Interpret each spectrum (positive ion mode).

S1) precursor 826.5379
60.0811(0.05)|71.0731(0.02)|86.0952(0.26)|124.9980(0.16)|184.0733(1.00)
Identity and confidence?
Fragments are those of a phosphatidylcholine. Mass fits PC 40:10, C48H76NO8P, as [M+H]+. RT = 13.6 min.
Peak formulas, by exact mass: 60.0811 = C3H10N+; 86.0952 = C5H12N+; 184.0733 = C5H15NO4P+

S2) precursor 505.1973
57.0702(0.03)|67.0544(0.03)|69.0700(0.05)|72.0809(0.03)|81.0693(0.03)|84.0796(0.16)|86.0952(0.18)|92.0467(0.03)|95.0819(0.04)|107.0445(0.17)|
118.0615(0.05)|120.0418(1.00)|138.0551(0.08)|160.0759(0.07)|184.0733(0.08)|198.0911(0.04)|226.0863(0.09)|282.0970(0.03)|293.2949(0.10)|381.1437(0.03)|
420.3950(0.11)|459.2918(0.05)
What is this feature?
No confident match or formula. RT = 13.6 min

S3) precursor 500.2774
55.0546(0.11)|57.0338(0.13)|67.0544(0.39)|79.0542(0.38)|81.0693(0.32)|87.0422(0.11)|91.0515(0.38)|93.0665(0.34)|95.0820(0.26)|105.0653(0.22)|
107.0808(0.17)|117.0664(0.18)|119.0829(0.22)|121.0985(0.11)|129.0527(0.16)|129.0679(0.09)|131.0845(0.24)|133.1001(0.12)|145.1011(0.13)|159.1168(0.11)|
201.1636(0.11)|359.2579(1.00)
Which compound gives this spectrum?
lysophosphatidylethanolamine; LPE 20:5; C25H42NO7P; [M+H]+. RT = 13.7 min.
Peak formulas, by exact mass: 55.0546 = C4H7+; 57.0338 = C3H5O+; 67.0544 = C5H7+; 79.0542 = C6H7+; 81.0693 = C6H9+; 131.0845 = C10H11+; 133.1001 = C10H13+; 145.1011 = C11H13+; 159.1168 = C12H15+; 201.1636 = C15H21+; 359.2579 = C23H35O3+

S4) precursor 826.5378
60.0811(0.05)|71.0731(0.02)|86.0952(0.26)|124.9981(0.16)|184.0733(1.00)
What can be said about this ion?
[M+H]+ of PC 40:10, C48H76NO8P (rule-based lipid annotation). RT = 13.8 min.
Peak formulas, by exact mass: 60.0811 = C3H10N+; 86.0952 = C5H12N+; 184.0733 = C5H15NO4P+

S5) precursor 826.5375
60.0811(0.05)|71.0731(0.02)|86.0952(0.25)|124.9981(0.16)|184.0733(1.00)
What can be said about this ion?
Lipid: PC 40:10 (C48H76NO8P, [M+H]+). RT = 13.9 min.
Peak formulas, by exact mass: 60.0811 = C3H10N+; 86.0952 = C5H12N+; 184.0733 = C5H15NO4P+

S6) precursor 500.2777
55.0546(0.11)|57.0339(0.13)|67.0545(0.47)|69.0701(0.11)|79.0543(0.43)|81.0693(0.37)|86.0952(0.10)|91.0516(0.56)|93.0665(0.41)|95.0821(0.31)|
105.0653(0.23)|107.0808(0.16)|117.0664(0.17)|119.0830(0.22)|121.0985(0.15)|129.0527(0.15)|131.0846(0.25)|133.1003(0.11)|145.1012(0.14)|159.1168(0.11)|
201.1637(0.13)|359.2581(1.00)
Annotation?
Level 3: LPE 20:5 | C25H42NO7P | [M+H]+. RT = 13.9 min.
Peak formulas, by exact mass: 55.0546 = C4H7+; 57.0339 = C3H5O+; 67.0545 = C5H7+; 69.0701 = C5H9+; 79.0543 = C6H7+; 81.0693 = C6H9+; 131.0846 = C10H11+; 133.1003 = C10H13+; 145.1012 = C11H13+; 159.1168 = C12H15+; 201.1637 = C15H21+

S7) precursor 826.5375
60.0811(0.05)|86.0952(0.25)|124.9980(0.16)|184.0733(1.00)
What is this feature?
[M+H]+ of PC 40:10, C48H76NO8P (rule-based lipid annotation). RT = 13.9 min.
Peak formulas, by exact mass: 60.0811 = C3H10N+; 86.0952 = C5H12N+; 184.0733 = C5H15NO4P+

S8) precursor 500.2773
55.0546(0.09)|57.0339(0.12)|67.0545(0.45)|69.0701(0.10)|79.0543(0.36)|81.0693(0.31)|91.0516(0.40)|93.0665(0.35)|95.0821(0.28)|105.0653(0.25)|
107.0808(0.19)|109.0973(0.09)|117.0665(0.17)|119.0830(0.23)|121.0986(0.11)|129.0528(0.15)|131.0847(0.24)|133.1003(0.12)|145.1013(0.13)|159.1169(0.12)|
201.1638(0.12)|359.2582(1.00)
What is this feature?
LPE 20:5, C25H42NO7P, [M+H]+; lysophosphatidylethanolamine by its class-specific fragments. RT = 14.0 min.
Peak formulas, by exact mass: 55.0546 = C4H7+; 57.0339 = C3H5O+; 67.0545 = C5H7+; 69.0701 = C5H9+; 79.0543 = C6H7+; 81.0693 = C6H9+; 131.0847 = C10H11+; 133.1003 = C10H13+; 145.1013 = C11H13+; 159.1169 = C12H15+; 201.1638 = C15H21+

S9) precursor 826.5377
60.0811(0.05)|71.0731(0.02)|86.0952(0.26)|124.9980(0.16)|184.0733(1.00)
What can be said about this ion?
Lipid: PC 40:10 (C48H76NO8P, [M+H]+). RT = 14.0 min.
Peak formulas, by exact mass: 60.0811 = C3H10N+; 86.0952 = C5H12N+; 184.0733 = C5H15NO4P+

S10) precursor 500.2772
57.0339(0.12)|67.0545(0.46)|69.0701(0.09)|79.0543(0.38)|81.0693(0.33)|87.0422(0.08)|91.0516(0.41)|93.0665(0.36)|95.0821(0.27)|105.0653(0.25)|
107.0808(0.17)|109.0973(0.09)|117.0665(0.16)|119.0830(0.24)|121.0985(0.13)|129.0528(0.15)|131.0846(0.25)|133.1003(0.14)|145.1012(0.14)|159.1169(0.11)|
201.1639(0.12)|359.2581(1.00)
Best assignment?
Lipid: LPE 20:5 (C25H42NO7P, [M+H]+). RT = 14.0 min.
Peak formulas, by exact mass: 57.0339 = C3H5O+; 67.0545 = C5H7+; 69.0701 = C5H9+; 79.0543 = C6H7+; 81.0693 = C6H9+; 131.0846 = C10H11+; 133.1003 = C10H13+; 145.1012 = C11H13+; 159.1169 = C12H15+; 201.1639 = C15H21+

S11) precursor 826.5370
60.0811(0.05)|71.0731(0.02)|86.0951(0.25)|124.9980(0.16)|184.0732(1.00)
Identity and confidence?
phosphatidylcholine; PC 40:10; C48H76NO8P; [M+H]+. RT = 14.1 min.
Peak formulas, by exact mass: 60.0811 = C3H10N+; 86.0951 = C5H12N+; 184.0732 = C5H15NO4P+

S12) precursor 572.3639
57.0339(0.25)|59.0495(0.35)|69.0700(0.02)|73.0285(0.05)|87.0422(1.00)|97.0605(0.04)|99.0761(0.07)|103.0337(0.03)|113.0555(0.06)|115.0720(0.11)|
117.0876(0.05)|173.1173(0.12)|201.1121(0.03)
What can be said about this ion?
Not annotated. RT = 14.1 min

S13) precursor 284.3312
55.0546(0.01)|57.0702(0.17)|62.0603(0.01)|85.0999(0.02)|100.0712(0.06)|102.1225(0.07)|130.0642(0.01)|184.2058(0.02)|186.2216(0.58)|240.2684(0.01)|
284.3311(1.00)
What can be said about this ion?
The ion is C19H42N+. Class: Organonitrogen compounds. RT = 14.1 min.
Peak formulas, by exact mass: 57.0702 = C4H9+; 85.0999 = C6H13+; 186.2216 = C12H28N+ (loss of C7H14); 284.3311 = precursor

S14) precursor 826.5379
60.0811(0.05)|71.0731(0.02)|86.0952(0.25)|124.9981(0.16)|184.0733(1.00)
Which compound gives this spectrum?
[M+H]+ of PC 40:10, C48H76NO8P (rule-based lipid annotation). RT = 14.2 min.
Peak formulas, by exact mass: 60.0811 = C3H10N+; 86.0952 = C5H12N+; 184.0733 = C5H15NO4P+

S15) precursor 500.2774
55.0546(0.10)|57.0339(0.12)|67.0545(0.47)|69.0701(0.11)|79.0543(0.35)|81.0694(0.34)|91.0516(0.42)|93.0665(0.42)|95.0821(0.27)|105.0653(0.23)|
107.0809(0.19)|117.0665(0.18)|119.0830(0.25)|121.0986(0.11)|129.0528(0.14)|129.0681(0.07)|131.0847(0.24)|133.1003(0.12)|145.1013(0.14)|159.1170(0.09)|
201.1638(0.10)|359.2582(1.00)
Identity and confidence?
The ion is C25H43NO7P+. Class: Glycerophospholipids. RT = 14.2 min.
Peak formulas, by exact mass: 55.0546 = C4H7+; 57.0339 = C3H5O+; 67.0545 = C5H7+; 69.0701 = C5H9+; 79.0543 = C6H7+; 81.0694 = C6H9+; 131.0847 = C10H11+; 133.1003 = C10H13+; 145.1013 = C11H13+; 159.1170 = C12H15+; 201.1638 = C15H21+

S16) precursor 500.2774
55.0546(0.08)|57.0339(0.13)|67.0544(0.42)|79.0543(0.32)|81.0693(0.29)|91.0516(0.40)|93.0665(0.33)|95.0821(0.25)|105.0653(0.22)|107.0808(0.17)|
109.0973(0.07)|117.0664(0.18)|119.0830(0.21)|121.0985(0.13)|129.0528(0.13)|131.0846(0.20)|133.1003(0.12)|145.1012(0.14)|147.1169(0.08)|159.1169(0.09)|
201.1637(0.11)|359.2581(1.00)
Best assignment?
Lipid: LPE 20:5 (C25H42NO7P, [M+H]+). RT = 14.3 min.
Peak formulas, by exact mass: 55.0546 = C4H7+; 57.0339 = C3H5O+; 67.0544 = C5H7+; 79.0543 = C6H7+; 81.0693 = C6H9+; 131.0846 = C10H11+; 133.1003 = C10H13+; 145.1012 = C11H13+; 147.1169 = C11H15+; 159.1169 = C12H15+; 201.1637 = C15H21+

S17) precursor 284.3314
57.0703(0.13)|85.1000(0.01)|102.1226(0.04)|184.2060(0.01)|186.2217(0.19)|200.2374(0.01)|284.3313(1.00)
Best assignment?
The ion is C19H42N+. Class: Organonitrogen compounds. RT = 14.3 min.
Peak formulas, by exact mass: 57.0703 = C4H9+; 85.1000 = C6H13+; 186.2217 = C12H28N+ (loss of C7H14); 200.2374 = C13H30N+ (loss of C6H12); 284.3313 = precursor

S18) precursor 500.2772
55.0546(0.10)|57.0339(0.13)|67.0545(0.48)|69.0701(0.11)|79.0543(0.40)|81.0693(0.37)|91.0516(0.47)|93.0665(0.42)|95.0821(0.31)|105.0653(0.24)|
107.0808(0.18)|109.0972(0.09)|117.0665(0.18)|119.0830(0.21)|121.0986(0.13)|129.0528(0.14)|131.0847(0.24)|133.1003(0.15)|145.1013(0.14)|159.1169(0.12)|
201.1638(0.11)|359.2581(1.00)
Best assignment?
The ion is C25H43NO7P+. Class: Glycerophospholipids. RT = 14.4 min.
Peak formulas, by exact mass: 55.0546 = C4H7+; 57.0339 = C3H5O+; 67.0545 = C5H7+; 69.0701 = C5H9+; 79.0543 = C6H7+; 81.0693 = C6H9+; 131.0847 = C10H11+; 133.1003 = C10H13+; 145.1013 = C11H13+; 159.1169 = C12H15+; 201.1638 = C15H21+

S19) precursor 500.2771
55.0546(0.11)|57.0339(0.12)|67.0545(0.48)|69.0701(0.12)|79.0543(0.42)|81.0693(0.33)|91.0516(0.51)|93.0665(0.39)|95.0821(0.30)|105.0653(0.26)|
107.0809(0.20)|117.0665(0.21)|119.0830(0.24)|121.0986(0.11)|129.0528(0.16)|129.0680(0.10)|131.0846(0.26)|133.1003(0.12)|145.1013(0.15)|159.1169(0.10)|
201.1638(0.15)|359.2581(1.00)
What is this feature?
Level 3: LPE 20:5 | C25H42NO7P | [M+H]+. RT = 14.4 min.
Peak formulas, by exact mass: 55.0546 = C4H7+; 57.0339 = C3H5O+; 67.0545 = C5H7+; 69.0701 = C5H9+; 79.0543 = C6H7+; 81.0693 = C6H9+; 131.0846 = C10H11+; 133.1003 = C10H13+; 145.1013 = C11H13+; 159.1169 = C12H15+; 201.1638 = C15H21+

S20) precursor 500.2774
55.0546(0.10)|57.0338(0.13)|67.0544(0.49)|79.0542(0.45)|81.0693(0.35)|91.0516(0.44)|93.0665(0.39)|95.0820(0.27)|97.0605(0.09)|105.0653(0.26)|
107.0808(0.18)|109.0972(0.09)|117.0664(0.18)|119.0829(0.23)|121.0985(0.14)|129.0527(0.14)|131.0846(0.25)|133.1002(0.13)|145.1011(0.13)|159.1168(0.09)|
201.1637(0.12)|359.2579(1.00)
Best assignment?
lysophosphatidylethanolamine; LPE 20:5; C25H42NO7P; [M+H]+. RT = 14.5 min.
Peak formulas, by exact mass: 55.0546 = C4H7+; 57.0338 = C3H5O+; 67.0544 = C5H7+; 79.0542 = C6H7+; 81.0693 = C6H9+; 131.0846 = C10H11+; 133.1002 = C10H13+; 145.1011 = C11H13+; 159.1168 = C12H15+; 201.1637 = C15H21+

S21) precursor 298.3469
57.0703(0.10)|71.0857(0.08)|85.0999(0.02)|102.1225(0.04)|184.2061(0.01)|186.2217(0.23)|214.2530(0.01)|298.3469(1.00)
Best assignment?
The ion is C20H44N+. Class: Organonitrogen compounds. RT = 14.6 min.
Peak formulas, by exact mass: 57.0703 = C4H9+; 71.0857 = C5H11+; 85.0999 = C6H13+; 186.2217 = C12H28N+; 298.3469 = precursor

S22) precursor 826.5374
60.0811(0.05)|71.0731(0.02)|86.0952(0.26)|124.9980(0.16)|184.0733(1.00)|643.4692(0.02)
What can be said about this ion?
Level 3: PC 40:10 | C48H76NO8P | [M+H]+. RT = 14.6 min.
Peak formulas, by exact mass: 60.0811 = C3H10N+; 86.0952 = C5H12N+; 184.0733 = C5H15NO4P+

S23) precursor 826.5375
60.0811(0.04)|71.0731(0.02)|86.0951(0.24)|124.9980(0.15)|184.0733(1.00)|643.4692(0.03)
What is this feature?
Level 3: PC 40:10 | C48H76NO8P | [M+H]+. Sum composition; the individual chains are not resolved. RT = 14.7 min.
Peak formulas, by exact mass: 60.0811 = C3H10N+; 86.0951 = C5H12N+; 184.0733 = C5H15NO4P+

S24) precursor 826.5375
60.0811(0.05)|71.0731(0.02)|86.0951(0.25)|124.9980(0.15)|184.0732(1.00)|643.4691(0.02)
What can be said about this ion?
Level 3: PC 40:10 | C48H76NO8P | [M+H]+. RT = 14.8 min.
Peak formulas, by exact mass: 60.0811 = C3H10N+; 86.0951 = C5H12N+; 184.0732 = C5H15NO4P+

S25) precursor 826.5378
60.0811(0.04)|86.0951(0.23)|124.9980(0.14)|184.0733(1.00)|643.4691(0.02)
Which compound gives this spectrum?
PC 40:10, C48H76NO8P, [M+H]+; phosphatidylcholine by its class-specific fragments. RT = 14.9 min.
Peak formulas, by exact mass: 60.0811 = C3H10N+; 86.0951 = C5H12N+; 184.0733 = C5H15NO4P+

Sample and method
Sample origin: Caenorhabditis elegans
Mass spectrometer: Q Exactive HF
Run details: material: spent medium (exo-metabolome); genotype: cest-33 mutant; method: positive ion mode
Title: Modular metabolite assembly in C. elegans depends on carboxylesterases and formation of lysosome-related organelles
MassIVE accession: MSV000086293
